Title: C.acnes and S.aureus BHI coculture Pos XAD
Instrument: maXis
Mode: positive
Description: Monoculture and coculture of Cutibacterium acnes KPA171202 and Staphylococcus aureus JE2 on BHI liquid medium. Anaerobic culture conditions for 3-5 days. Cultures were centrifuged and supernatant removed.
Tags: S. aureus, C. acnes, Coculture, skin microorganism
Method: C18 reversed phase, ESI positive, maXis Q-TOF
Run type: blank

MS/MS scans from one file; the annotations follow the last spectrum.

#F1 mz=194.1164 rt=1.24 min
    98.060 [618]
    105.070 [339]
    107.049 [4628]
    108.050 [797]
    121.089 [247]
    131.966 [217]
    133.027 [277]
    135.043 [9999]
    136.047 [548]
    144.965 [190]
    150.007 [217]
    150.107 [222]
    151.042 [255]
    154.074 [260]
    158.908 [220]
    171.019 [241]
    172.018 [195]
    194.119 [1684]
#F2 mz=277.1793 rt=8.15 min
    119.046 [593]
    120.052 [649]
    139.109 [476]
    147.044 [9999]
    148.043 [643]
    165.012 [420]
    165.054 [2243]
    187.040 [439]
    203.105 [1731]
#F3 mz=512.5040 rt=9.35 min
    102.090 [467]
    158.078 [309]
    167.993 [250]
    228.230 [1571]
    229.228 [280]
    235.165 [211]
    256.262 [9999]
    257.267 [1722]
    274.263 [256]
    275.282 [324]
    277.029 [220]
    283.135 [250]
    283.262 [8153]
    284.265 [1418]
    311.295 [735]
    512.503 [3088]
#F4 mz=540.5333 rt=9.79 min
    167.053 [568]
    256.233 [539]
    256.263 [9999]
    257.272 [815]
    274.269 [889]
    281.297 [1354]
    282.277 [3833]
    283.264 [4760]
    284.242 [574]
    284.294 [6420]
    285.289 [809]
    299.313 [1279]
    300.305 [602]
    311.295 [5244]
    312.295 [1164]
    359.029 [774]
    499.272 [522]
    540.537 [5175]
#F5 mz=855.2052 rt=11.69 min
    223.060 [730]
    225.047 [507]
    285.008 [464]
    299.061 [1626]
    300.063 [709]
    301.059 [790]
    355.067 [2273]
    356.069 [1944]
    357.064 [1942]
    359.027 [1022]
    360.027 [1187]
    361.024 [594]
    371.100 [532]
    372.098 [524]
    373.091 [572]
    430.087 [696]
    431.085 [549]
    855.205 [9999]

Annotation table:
F1 (194.1164): Ion formula C11H16NO2+; adduct and structure open.
Structure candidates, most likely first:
- (4-carboxyphenyl)methyl-trimethylazanium, C[N+](C)(C)Cc1ccc(C(=O)O)cc1 as [M]+, p=14%
- 2-phenyl-2-(trimethylazaniumyl)acetate, C[N+](C)(C)C(C(=O)[O-])c1ccccc1 as [M+H]+, p=3%
- C[N+](C)(C)CC(=O)c1ccc(O)cc1 as [M]+ (in silico), p=3%
- other, p=80%
Peak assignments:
- 98.060 C5H8NO+
- 107.049 C7H7O+
- 135.043 C8H7O2+
- 194.119 C11H16NO2+ (precursor)
F2 (277.1793): Likely formula C17H24O3 ([M+H]+, ion C17H25O3+). Likely class: Cinnamic acids and derivatives.
Structure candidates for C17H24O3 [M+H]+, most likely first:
- 3,5-Di-tert-butyl-4-hydroxycinnamic acid, (E)-, CC(C)(C)c1cc(C=CC(=O)O)cc(C(C)(C)C)c1O, p=48%
- butyl 3-(4-butoxyphenyl)prop-2-enoate, CCCCOC(=O)C=Cc1ccc(OCCCC)cc1, p=6%
- other, p=46%
Peak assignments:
- 147.044 C9H7O2+
- 165.054 C9H9O3+
- 203.105 C13H15O2+
F3 (512.5040): Ion formula C32H66NO3+; adduct and structure open.
Peak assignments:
- 102.090 C5H12NO+
- 228.230 C14H30NO+
- 256.262 C16H34NO+
- 283.262 C18H35O2+
- 311.295 C20H39O2+
- 512.503 C32H66NO3+ (precursor)
F4 (540.5333): Ion formula C34H70NO3+; adduct and structure open.
Peak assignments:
- 256.263 C16H34NO+
- 282.277 C18H36NO+
- 283.264 C18H35O2+
- 284.294 C18H38NO+
- 311.295 C20H39O2+
- 540.537 C34H70NO3+ (precursor)
F5 (855.2052): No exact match. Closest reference: Kaempferol-3-O-galactoside-6''-rhamnoside-3'''-rha, CC1OC(OC2C(O)C(C)OC(OCC3OC(Oc4c(-c5ccc(O)cc5)oc5cc(O)cc(O)c5c4=O)C(O)C(O)C3O)C2O)C(O)C(O)C1O ([M+K]+ 779.1795), shifted by +76.0313 (+C6H4). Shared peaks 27, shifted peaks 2. Formula C39H44O19, [M+K]+. The scaffold is a hypothesis.
Peak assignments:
- 223.060 C11H11O5+
- 299.061 C9H15O11+
- 355.067 C15H15O10+
- 357.064 C11H17O13+
- 855.205 C39H44KO19+ (precursor)
